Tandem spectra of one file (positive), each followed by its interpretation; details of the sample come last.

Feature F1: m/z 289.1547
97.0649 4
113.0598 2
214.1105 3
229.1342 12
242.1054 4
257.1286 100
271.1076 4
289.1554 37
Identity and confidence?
Composition C16H21N2O3+; not identified further. (p = 1.00). Eluted at 3.7 min.
Peak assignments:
- m/z 289.1554 precursor
- m/z 257.1286 C15H17N2O2+ (CH4O lost)
- m/z 229.1342 C14H17N2O+ (C2H4O2 lost)

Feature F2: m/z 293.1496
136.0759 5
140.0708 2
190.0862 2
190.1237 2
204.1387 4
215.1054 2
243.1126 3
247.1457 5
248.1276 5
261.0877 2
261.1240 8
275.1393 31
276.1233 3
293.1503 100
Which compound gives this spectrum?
Composition C15H21N2O4+; not identified further. (p = 0.99). Eluted at 3.6 min.
Peak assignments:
- m/z 293.1503 precursor
- m/z 276.1233 C15H18NO4+ (NH3 lost)
- m/z 275.1393 C15H19N2O3+ (H2O lost)
- m/z 261.1240 C14H17N2O3+ (CH4O lost)
- m/z 248.1276 C14H18NO3+ (CH3NO lost)
- m/z 243.1126 C14H15N2O2+ (CH6O2 lost)
- m/z 204.1387 C13H18NO+ (C2H3NO3 lost)
- m/z 190.1237 C12H16NO+
- m/z 190.0862 C11H12NO2+
- m/z 140.0708 C7H10NO2+
- m/z 136.0759 C8H10NO+

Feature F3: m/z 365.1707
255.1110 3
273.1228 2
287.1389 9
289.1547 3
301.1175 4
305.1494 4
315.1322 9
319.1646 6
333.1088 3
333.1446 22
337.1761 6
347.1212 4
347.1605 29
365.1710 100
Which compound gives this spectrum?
Composition C18H25N2O6+; not identified further. (p = 0.98). Eluted at 3.8 min.
Peak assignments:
- m/z 365.1710 precursor
- m/z 347.1605 C18H23N2O5+ (H2O lost)
- m/z 337.1761 C17H25N2O5+ (CO lost)
- m/z 333.1446 C17H21N2O5+ (CH4O lost)
- m/z 319.1646 C17H23N2O4+ (CH2O2 lost)
- m/z 305.1494 C16H21N2O4+ (C2H4O2 lost)
- m/z 301.1175 C16H17N2O4+ (C2H8O2 lost)
- m/z 289.1547 C16H21N2O3+ (C2H4O3 lost)
- m/z 287.1389 C16H19N2O3+ (C2H6O3 lost)
- m/z 273.1228 C15H17N2O3+ (C3H8O3 lost)
- m/z 255.1110 C12H17NO5+•

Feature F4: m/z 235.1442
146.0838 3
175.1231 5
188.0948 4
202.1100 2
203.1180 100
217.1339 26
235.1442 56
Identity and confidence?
Ion C13H19N2O2+, likely [M+H]+ of C13H18N2O2; structure open. (p = 0.74). Eluted at 3.6 min.
Peak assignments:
- m/z 235.1442 precursor
- m/z 217.1339 C13H17N2O+ (H2O lost)
- m/z 203.1180 C12H15N2O+ (CH4O lost)
- m/z 175.1231 C11H15N2+ (C2H4O2 lost)

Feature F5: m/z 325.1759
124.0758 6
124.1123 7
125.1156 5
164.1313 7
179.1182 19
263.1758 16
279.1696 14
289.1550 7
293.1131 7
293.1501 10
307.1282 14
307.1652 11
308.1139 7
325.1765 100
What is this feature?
Ion C16H25N2O5+, likely [M+H]+ of C16H24N2O5; structure open. (p = 0.82). Eluted at 3.6 min.
Peak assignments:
- m/z 325.1765 precursor
- m/z 307.1652 C16H23N2O4+ (H2O lost)
- m/z 293.1501 C15H21N2O4+ (CH4O lost)
- m/z 289.1550 C16H21N2O3+ (2 H2O lost)
- m/z 279.1696 C15H23N2O3+ (CH2O2 lost)
- m/z 263.1758 C15H23N2O2+ (CH2O3 lost)
- m/z 179.1182 C10H15N2O+
- m/z 164.1313 C10H16N2+•
- m/z 124.1123 C8H14N+
- m/z 124.0758 C7H10NO+

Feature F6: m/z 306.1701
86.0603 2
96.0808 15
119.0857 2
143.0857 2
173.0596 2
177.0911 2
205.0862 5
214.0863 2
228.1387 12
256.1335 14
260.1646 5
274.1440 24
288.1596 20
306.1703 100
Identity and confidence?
Ion C17H24NO4+, likely [M+H]+ of C17H23NO4; structure open. (p = 0.89). Eluted at 3.7 min.
Peak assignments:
- m/z 306.1703 precursor
- m/z 288.1596 C17H22NO3+ (H2O lost)
- m/z 274.1440 C16H20NO3+ (CH4O lost)
- m/z 260.1646 C16H22NO2+ (CH2O2 lost)
- m/z 256.1335 C16H18NO2+ (CH6O2 lost)
- m/z 228.1387 C15H18NO+ (C2H6O3 lost)
- m/z 205.0862 C12H13O3+
- m/z 177.0911 C11H13O2+
- m/z 173.0596 C11H9O2+
- m/z 143.0857 C11H11+
- m/z 119.0857 C9H11+
- m/z 96.0808 C6H10N+
- m/z 86.0603 C4H8NO+

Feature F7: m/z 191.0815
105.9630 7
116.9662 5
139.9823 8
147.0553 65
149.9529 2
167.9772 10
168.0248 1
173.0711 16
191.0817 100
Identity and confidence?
Composition C10H11N2O2+; not identified further. (p = 1.00). Eluted at 3.6 min.
Possible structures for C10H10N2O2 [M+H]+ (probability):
- 3-(2-Hydroxyethyl)quinazolin-4(3H)-one, O=c1c2ccccc2ncn1CCO (0.10)
- none of these (0.90)
Peak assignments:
- m/z 191.0817 precursor
- m/z 173.0711 C10H9N2O+ (H2O lost)
- m/z 147.0553 C8H7N2O+ (C2H4O lost)

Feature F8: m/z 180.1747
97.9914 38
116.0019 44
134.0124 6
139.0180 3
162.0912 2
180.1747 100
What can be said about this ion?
No annotation. Eluted at 3.7 min.

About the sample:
Source given for the study: environmental samples
Mass spectrometer: Q Exactive
Study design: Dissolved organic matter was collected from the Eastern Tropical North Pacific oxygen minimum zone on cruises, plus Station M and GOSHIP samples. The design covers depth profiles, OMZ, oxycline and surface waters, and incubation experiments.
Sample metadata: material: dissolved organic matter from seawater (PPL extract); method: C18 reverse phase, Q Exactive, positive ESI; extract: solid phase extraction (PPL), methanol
Project: Lab ETNP 2017 and 2018
